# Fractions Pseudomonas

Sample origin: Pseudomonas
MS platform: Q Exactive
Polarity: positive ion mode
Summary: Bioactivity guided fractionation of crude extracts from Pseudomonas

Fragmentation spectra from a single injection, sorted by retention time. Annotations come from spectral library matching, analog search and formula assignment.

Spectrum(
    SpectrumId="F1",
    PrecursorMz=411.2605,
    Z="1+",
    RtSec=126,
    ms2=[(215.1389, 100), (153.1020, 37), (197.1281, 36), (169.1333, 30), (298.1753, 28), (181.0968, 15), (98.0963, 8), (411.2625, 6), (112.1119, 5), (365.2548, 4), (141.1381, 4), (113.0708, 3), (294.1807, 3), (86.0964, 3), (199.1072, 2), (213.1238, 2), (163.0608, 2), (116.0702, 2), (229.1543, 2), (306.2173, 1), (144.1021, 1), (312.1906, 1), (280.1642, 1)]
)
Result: Ion C20H35N4O5+, likely [M+H]+ of C20H34N4O5; structure open. Class: Polypeptides.
Peak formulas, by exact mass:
98.0963 = C6H12N+
112.1119 = C7H14N+
141.1381 = C8H17N2+
153.1020 = C8H13N2O+
169.1333 = C9H17N2O+
181.0968 = C9H13N2O2+
197.1281 = C10H17N2O2+
215.1389 = C10H19N2O3+
298.1753 = C14H24N3O4+
365.2548 = C19H33N4O3+ (loss of CH2O2)
411.2625 = precursor

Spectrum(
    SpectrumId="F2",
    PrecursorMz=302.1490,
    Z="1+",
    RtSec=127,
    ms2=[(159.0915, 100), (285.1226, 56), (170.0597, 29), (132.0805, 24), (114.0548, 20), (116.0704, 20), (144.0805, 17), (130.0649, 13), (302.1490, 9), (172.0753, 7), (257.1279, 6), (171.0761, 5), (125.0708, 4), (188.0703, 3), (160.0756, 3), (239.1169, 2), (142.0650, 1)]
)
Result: Neutral formula C16H19N3O3 ([M+H]+); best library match trp-pro, SMILES C1CCC(C(=O)O)N1C(=O)C(N)Cc1c[nH]c2ccccc12. Stereochemistry is not determined. Class: Organic acids and derivatives > Carboxylic acids and derivatives.
Peak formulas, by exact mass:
132.0805 = C9H10N+ (piece *Cc1c[nH]c2ccccc12)
144.0805 = C10H10N+
159.0915 = C10H11N2+ tryptophan immonium
170.0597 = C11H8NO+
257.1279 = C15H17N2O2+ (loss of CH3NO)
285.1226 = C16H17N2O3+ (loss of NH3)
302.1490 = precursor

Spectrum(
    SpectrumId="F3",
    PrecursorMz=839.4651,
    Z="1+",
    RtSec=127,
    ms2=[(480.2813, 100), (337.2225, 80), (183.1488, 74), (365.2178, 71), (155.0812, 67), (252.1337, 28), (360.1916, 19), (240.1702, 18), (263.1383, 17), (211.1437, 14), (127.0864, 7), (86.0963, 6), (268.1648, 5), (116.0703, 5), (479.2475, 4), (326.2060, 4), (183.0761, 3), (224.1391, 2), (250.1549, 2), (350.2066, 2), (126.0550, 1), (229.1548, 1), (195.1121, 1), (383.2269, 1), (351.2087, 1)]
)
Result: Unknown.

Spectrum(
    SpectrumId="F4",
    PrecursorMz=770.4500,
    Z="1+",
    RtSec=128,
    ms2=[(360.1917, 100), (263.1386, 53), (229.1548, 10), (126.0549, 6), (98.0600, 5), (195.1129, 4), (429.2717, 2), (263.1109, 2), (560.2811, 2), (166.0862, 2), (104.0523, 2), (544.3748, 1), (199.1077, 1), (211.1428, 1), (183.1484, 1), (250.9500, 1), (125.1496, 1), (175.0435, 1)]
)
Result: Unassigned.

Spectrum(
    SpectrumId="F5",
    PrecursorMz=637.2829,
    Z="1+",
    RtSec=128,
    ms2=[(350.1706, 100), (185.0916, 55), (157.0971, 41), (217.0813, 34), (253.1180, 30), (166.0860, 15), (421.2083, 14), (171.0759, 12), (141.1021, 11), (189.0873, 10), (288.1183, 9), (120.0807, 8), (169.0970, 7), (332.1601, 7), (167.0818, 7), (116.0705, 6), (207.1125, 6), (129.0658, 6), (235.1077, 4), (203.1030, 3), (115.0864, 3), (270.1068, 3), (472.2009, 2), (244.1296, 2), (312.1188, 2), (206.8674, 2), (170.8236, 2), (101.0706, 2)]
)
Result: Ion C28H41N6O11+, likely [M+H]+ of C28H40N6O11; structure open. Class: Polypeptides.
Peak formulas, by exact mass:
116.0705 = C5H10NO2+
120.0807 = C8H10N+
129.0658 = C5H9N2O2+
141.1021 = C7H13N2O+
157.0971 = C7H13N2O2+
166.0860 = C9H12NO2+
167.0818 = C8H11N2O2+
169.0970 = C8H13N2O2+
171.0759 = C7H11N2O3+
185.0916 = C8H13N2O3+
207.1125 = C11H15N2O2+
288.1183 = C11H18N3O6+
332.1601 = C17H22N3O4+
350.1706 = C17H24N3O5+
Chance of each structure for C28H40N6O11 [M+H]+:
10% CC(NC(=O)C(CC(=O)O)NC(=O)C(N)C(C)O)C(=O)N1CCCC1C(=O)NC(CO)C(=O)NC(Cc1ccccc1)C(=O)O (in silico)
90% something else

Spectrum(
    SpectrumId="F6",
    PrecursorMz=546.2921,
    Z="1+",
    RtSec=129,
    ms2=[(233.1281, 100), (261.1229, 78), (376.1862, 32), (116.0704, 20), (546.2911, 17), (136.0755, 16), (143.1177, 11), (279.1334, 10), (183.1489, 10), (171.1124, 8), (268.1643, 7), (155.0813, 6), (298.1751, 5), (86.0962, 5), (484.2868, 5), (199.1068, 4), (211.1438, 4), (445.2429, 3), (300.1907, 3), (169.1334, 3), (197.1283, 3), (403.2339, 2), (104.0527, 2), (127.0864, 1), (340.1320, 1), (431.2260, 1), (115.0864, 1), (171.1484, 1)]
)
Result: Ion C27H40N5O7+, likely [M+H]+ of C27H39N5O7; structure open. Class: Polypeptides.
Peak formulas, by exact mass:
86.0962 = C5H12N+
116.0704 = C5H10NO2+
136.0755 = C8H10NO+
143.1177 = C7H15N2O+
155.0813 = C7H11N2O2+
171.1124 = C8H15N2O2+
183.1489 = C10H19N2O+
199.1068 = C9H15N2O3+
233.1281 = C13H17N2O2+
261.1229 = C14H17N2O3+
268.1643 = C13H22N3O3+
279.1334 = C14H19N2O4+
298.1751 = C14H24N3O4+
376.1862 = C19H26N3O5+
546.2911 = precursor
Chance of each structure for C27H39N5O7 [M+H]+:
9% CC(N)C(=O)NC(C(=O)N1CCCC1C(=O)NC(Cc1ccc(O)cc1)C(=O)N1CCCC1C(=O)O)C(C)C
3% CCC(C)C(NC(=O)CN)C(=O)N1CCCC1C(=O)NC(Cc1ccc(O)cc1)C(=O)N1CCCC1C(=O)O (in silico)
88% something else

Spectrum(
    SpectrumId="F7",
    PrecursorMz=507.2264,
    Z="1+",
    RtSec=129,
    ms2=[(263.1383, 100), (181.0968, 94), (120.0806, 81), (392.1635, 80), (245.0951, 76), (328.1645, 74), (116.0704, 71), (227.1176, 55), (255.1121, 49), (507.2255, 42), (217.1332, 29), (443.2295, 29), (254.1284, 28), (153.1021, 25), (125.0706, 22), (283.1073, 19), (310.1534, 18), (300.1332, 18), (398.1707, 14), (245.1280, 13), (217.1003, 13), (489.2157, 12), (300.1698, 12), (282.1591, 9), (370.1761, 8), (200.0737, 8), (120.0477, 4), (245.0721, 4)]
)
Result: Ion C24H35N4O6S+, likely [M+H]+ of C24H34N4O6S; structure open. Class: Polypeptides.
Peak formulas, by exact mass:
116.0704 = C5H10NO2+
120.0477 = C4H10NOS+
120.0806 = C8H10N+
125.0706 = C6H9N2O+
153.1021 = C8H13N2O+
181.0968 = C9H13N2O2+
200.0737 = C9H14NO2S+
217.1332 = C13H17N2O+
245.1280 = C14H17N2O2+
254.1284 = C15H16N3O+
263.1383 = C14H19N2O3+
282.1591 = C17H20N3O+
300.1332 = C16H18N3O3+
300.1698 = C17H22N3O2+
310.1534 = C18H20N3O2+
328.1645 = C18H22N3O3+
392.1635 = C19H26N3O4S+
489.2157 = C24H33N4O5S+ (loss of H2O)
507.2255 = precursor
Chance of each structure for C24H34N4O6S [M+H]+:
11% CS(=O)CCC(N)C(=O)N1CCCC1C(=O)NC(Cc1ccccc1)C(=O)N1CCCC1C(=O)O (in silico)
89% something else

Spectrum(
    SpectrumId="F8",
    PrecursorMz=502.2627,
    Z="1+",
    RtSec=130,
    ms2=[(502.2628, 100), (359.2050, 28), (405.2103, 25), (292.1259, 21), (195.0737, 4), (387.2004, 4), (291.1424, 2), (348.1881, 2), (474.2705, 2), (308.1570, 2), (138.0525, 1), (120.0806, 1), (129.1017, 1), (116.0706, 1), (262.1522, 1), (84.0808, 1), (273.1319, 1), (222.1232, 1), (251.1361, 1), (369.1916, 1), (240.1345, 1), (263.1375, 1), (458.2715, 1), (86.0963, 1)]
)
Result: Ion C23H37N5NaO6+, likely [M+Na]+ of C23H37N5O6; structure open. Class: Polypeptides.
Peak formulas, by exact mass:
84.0808 = C5H10N+
116.0706 = C5H10NO2+
120.0806 = C8H10N+
129.1017 = C6H13N2O+
138.0525 = C5H9NNaO2+
474.2705 = C22H37N5NaO5+ (loss of CO)
502.2628 = precursor
Chance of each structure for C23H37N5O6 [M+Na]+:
18% CCC(C)C(NC(=O)C1CCCN1C(=O)CNC(=O)C1CCCN1)C(=O)N1CCCC1C(=O)O
82% something else

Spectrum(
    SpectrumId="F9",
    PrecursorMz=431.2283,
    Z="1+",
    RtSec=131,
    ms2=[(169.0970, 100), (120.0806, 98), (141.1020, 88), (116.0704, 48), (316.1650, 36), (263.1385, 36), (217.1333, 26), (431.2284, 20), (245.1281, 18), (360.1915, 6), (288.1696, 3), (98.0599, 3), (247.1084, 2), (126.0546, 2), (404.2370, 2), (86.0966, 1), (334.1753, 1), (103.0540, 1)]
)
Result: Ion C22H31N4O5+, likely [M+H]+ of C22H30N4O5; structure open. Class: Polypeptides.
Peak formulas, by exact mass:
116.0704 = C5H10NO2+
120.0806 = C8H10N+
141.1020 = C7H13N2O+
169.0970 = C8H13N2O2+
217.1333 = C13H17N2O+
245.1281 = C14H17N2O2+
263.1385 = C14H19N2O3+
316.1650 = C17H22N3O3+
360.1915 = C19H26N3O4+ (loss of C3H5NO)
431.2284 = precursor
Chance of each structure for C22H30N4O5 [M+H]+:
22% CC(N)C(=O)N1CCCC1C(=O)NC(Cc1ccccc1)C(=O)N1CCCC1C(=O)O (in silico)
78% something else

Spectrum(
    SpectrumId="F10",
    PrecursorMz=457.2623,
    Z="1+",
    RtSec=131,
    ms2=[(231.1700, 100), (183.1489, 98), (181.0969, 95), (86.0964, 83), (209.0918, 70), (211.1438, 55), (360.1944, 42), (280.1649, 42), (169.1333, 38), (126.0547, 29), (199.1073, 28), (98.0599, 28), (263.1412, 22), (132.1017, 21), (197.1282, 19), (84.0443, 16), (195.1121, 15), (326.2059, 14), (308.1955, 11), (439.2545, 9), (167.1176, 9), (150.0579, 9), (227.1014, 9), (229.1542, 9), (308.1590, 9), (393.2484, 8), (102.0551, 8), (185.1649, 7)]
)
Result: Ion C21H37N4O7+, likely [M+H]+ of C21H36N4O7; structure open.
Peak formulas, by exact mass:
84.0443 = C4H6NO+
86.0964 = C5H12N+
98.0599 = C5H8NO+
102.0551 = C4H8NO2+
126.0547 = C6H8NO2+
132.1017 = C6H14NO2+
167.1176 = C9H15N2O+
169.1333 = C9H17N2O+
181.0969 = C9H13N2O2+
183.1489 = C10H19N2O+
185.1649 = C10H21N2O+
195.1121 = C10H15N2O2+
197.1282 = C10H17N2O2+
199.1073 = C9H15N2O3+
209.0918 = C10H13N2O3+
211.1438 = C11H19N2O2+
227.1014 = C10H15N2O4+
229.1542 = C11H21N2O3+
231.1700 = C11H23N2O3+
263.1412 = C19H19O+
280.1649 = C14H22N3O3+
308.1590 = C15H22N3O4+
308.1955 = C16H26N3O3+
326.2059 = C16H28N3O4+
393.2484 = C20H33N4O4+ (loss of CH2O2 + H2O)
439.2545 = C21H35N4O6+ (loss of H2O)
Chance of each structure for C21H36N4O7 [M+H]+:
6% CC(C)CC(NC(=O)C(NC(=O)C1CCCN1C(=O)C(N)CCC(=O)O)C(C)C)C(=O)O (in silico)
5% CCC(C)C(NC(=O)C(NC(=O)C1CCCN1C(=O)C(N)CCC(=O)O)C(C)C)C(=O)O (in silico)
89% something else

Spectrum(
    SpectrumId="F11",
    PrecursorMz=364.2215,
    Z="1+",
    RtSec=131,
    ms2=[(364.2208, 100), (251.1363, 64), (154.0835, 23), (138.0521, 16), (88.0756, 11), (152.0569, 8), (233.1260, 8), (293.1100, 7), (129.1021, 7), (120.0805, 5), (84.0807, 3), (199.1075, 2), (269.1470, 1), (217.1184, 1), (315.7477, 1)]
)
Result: Ion C17H31N3NaO4+, likely [M+Na]+ of C17H31N3O4; structure open. Class: Carboxylic acids and derivatives.
Peak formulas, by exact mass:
84.0807 = C5H10N+
88.0756 = C4H10NO+
120.0805 = C8H10N+
129.1021 = C6H13N2O+
138.0521 = C5H9NNaO2+
154.0835 = C6H13NNaO2+
233.1260 = C11H18N2NaO2+
251.1363 = C11H20N2NaO3+
364.2208 = precursor
Chance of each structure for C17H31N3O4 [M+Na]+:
13% diprotin A, CCC(C)C(N)C(=O)N1CCCC1C(=O)NC(C(=O)O)C(C)CC
87% something else

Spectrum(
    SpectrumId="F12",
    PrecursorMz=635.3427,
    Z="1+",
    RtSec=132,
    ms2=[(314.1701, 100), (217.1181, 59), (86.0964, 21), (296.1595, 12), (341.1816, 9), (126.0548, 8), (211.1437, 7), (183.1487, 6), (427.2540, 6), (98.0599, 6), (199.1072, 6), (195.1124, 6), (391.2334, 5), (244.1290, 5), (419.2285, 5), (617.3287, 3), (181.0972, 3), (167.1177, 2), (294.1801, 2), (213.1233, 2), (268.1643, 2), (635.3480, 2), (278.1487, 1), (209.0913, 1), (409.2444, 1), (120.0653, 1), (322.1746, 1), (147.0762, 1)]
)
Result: Ion C30H47N6O9+, likely [M+H]+ of C30H46N6O9; structure open. Class: Polypeptides.
Peak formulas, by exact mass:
86.0964 = C5H12N+
98.0599 = C5H8NO+
126.0548 = C6H8NO2+
183.1487 = C10H19N2O+
195.1124 = C10H15N2O2+
199.1072 = C9H15N2O3+
211.1437 = C11H19N2O2+
244.1290 = C10H18N3O4+
296.1595 = C14H22N3O4+
314.1701 = C14H24N3O5+
427.2540 = C20H35N4O6+
Chance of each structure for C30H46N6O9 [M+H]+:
13% CC(C)CC(NC(=O)C1CCCN1C(=O)C1CCC(=O)N1)C(=O)N1CCCC1C(=O)N1CCCC1C(=O)NC(C(=O)O)C(C)O (in silico)
3% CCC(C)C(NC(=O)C1CCCN1C(=O)C1CCC(=O)N1)C(=O)N1CCCC1C(=O)N1CCCC1C(=O)NC(C(=O)O)C(C)O (in silico)
84% something else

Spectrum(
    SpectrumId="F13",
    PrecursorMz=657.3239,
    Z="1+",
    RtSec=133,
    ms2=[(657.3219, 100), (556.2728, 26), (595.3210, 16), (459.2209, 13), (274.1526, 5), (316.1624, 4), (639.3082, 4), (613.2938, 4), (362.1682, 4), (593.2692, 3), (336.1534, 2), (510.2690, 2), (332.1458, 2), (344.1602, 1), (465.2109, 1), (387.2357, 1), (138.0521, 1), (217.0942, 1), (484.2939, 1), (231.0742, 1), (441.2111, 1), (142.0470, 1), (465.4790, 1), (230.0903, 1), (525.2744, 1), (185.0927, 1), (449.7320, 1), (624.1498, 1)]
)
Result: Ion C30H46N6NaO9+, likely [M+Na]+ of C30H46N6O9; structure open. Class: Polypeptides.
Peak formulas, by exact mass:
595.3210 = C29H44N6NaO6+ (loss of CH2O3)
639.3082 = C30H44N6NaO8+ (loss of H2O)
657.3219 = precursor
Chance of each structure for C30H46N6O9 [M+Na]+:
13% CC(C)CC(NC(=O)C1CCCN1C(=O)C1CCC(=O)N1)C(=O)N1CCCC1C(=O)N1CCCC1C(=O)NC(C(=O)O)C(C)O (in silico)
7% CCC(C)C(NC(=O)C1CCCN1C(=O)C1CCC(=O)N1)C(=O)N1CCCC1C(=O)N1CCCC1C(=O)NC(C(=O)O)C(C)O (in silico)
80% something else

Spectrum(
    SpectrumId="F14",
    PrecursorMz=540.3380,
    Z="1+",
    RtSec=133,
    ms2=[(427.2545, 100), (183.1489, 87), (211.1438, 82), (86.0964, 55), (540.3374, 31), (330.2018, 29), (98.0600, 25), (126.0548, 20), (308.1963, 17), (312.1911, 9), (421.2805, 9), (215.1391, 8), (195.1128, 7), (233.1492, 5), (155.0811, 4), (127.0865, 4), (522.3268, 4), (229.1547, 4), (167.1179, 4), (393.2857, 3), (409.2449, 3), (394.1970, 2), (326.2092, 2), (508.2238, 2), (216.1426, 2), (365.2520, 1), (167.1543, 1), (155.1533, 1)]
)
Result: Ion C26H46N5O7+, likely [M+H]+ of C26H45N5O7; structure open. Class: Polypeptides.
Peak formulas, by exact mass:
86.0964 = C5H12N+
98.0600 = C5H8NO+
126.0548 = C6H8NO2+
155.0811 = C7H11N2O2+
183.1489 = C10H19N2O+
195.1128 = C10H15N2O2+
211.1438 = C11H19N2O2+
215.1391 = C10H19N2O3+
233.1492 = C10H21N2O4+
308.1963 = C16H26N3O3+
312.1911 = C15H26N3O4+
330.2018 = C15H28N3O5+
421.2805 = C22H37N4O4+
427.2545 = C20H35N4O6+
540.3374 = precursor
Chance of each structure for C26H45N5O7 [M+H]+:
46% CCC(C)C(N)C(=O)N1CCCC1C(=O)N1CCCC1C(=O)NC(CC(C)C)C(=O)NC(C(=O)O)C(C)O
4% CCC(C)C(N)C(=O)N1CCCC1C(=O)N1CCCC1C(=O)NC(C(=O)NC(C(=O)O)C(C)O)C(C)CC (in silico)
3% CC(C)CC(N)C(=O)N1CCCC1C(=O)N1CCCC1C(=O)NC(CC(C)C)C(=O)NC(C(=O)O)C(C)O (in silico)
47% something else

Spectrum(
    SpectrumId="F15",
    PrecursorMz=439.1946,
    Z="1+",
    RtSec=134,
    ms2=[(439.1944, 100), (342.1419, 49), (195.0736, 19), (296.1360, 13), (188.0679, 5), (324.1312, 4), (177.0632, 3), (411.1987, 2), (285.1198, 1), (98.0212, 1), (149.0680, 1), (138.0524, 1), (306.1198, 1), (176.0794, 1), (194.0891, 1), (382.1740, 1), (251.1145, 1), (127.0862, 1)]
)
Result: Ion C21H28N4NaO5+, likely [M+Na]+ of C21H28N4O5; structure open.
Peak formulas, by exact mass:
177.0632 = C7H10N2NaO2+
296.1360 = C15H19N3NaO2+
324.1312 = C16H19N3NaO3+
439.1944 = precursor
Chance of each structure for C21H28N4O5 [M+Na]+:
16% NCC(=O)N1CCCC1C(=O)NC(Cc1ccccc1)C(=O)N1CCCC1C(=O)O (in silico)
84% something else

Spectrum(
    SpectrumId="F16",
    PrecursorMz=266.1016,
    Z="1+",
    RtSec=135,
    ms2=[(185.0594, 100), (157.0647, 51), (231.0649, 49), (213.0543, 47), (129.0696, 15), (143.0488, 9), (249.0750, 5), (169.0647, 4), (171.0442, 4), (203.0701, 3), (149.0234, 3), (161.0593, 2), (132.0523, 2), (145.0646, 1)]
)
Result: The ion is C13H16NO5+.
Peak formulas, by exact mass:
129.0696 = C10H9+
143.0488 = C10H7O+
157.0647 = C11H9O+
185.0594 = C12H9O2+ (loss of CH7NO3)
213.0543 = C13H9O3+ (loss of 2 H2O + NH3)
231.0649 = C13H11O4+ (loss of H2O + NH3)
249.0750 = C13H13O5+ (loss of NH3)

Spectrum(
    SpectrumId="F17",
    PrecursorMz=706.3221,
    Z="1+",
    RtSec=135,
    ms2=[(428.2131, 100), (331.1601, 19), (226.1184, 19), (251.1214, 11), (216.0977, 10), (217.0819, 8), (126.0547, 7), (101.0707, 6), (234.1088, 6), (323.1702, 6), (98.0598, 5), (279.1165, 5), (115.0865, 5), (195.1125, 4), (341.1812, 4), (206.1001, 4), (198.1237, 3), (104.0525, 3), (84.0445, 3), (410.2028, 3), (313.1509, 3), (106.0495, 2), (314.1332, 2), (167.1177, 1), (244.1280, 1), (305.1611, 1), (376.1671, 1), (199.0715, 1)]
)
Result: Ion C32H48N7O9S+, likely [M+H]+ of C32H47N7O9S; structure open. Class: Polypeptides.
Peak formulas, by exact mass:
98.0598 = C5H8NO+
101.0707 = C4H9N2O+
115.0865 = C5H11N2O+
126.0547 = C6H8NO2+
195.1125 = C10H15N2O2+
226.1184 = C10H16N3O3+
Chance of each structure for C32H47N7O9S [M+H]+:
19% CSCCC(N)C(=O)NC(Cc1ccccc1)C(=O)N1CCCC1C(=O)N1CCCC1C(=O)NC(CCC(N)=O)C(=O)NC(CO)C(=O)O (in silico)
81% something else

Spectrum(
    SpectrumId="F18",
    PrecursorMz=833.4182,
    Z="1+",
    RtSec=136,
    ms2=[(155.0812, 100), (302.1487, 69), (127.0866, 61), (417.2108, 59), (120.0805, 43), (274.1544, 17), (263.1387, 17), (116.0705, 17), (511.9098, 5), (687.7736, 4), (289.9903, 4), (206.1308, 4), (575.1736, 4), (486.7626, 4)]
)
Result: The ion is C42H57N8O10+. Class: Polypeptides.
Peak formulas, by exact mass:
116.0705 = C5H10NO2+
120.0805 = C8H10N+
127.0866 = C6H11N2O+
155.0812 = C7H11N2O2+
263.1387 = C14H19N2O3+
274.1544 = C15H20N3O2+
289.9903 = C7H4N3O10+
302.1487 = C16H20N3O3+
575.1736 = C29H27N4O9+

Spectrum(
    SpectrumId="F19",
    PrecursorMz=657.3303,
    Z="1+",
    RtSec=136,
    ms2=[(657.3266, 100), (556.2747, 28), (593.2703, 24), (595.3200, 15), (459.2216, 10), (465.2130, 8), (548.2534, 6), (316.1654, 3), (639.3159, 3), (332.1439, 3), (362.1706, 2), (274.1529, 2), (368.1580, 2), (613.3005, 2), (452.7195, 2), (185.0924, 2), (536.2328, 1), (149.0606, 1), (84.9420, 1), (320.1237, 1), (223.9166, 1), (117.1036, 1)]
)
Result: Not annotated.

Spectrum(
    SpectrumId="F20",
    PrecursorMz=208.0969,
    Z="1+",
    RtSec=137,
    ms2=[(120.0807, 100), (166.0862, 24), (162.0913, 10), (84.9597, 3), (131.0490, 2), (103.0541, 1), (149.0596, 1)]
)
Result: Neutral formula C11H13NO3 ([M+H]+); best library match N-acetylphenylalanine, SMILES CC(=O)NC(Cc1ccccc1)C(=O)O. Belongs to Organic acids and derivatives / Carboxylic acids and derivatives.
Peak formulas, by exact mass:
103.0541 = C8H7+
120.0807 = C8H10N+ phenylalanine immonium
131.0490 = C9H7O+ (loss of C2H7NO2)
149.0596 = C9H9O2+ (piece *C(Cc1ccccc1)C(=O)O)
162.0913 = C10H12NO+ (loss of CH2O2)
166.0862 = C9H12NO2+ (loss of C2H2O)

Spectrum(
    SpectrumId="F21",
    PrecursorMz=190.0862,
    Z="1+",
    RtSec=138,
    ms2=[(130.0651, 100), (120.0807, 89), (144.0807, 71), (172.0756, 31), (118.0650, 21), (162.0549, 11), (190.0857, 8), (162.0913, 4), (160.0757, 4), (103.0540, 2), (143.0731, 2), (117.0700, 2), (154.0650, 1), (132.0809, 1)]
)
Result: The ion is C11H12NO2+. Class: Indoles and derivatives.
Peak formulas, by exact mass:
118.0650 = C8H8N+ (loss of C3H4O2)
120.0807 = C8H10N+ (loss of C3H2O2)
130.0651 = C9H8N+ (loss of C2H4O2)
144.0807 = C10H10N+ (loss of CH2O2)
162.0549 = C9H8NO2+ (loss of C2H4)
162.0913 = C10H12NO+ (loss of CO)
172.0756 = C11H10NO+ (loss of H2O)
190.0857 = precursor

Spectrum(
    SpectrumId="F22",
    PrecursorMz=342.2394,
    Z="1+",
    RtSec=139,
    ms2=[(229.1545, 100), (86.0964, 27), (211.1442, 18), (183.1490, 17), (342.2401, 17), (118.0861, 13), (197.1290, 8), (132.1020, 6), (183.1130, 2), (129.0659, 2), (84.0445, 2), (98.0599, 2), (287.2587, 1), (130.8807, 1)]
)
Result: Level 3: C17H31N3O4 | [M+H]+ | diprotin A or isomer | CCC(C)C(N)C(=O)N1CCCC1C(=O)NC(C(=O)O)C(C)CC. (Carboxylic acids and derivatives).
Peak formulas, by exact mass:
86.0964 = C5H12N+
98.0599 = C5H8NO+
132.1020 = C6H14NO2+
183.1490 = C10H19N2O+
211.1442 = C11H19N2O2+
229.1545 = C11H21N2O3+
342.2401 = precursor
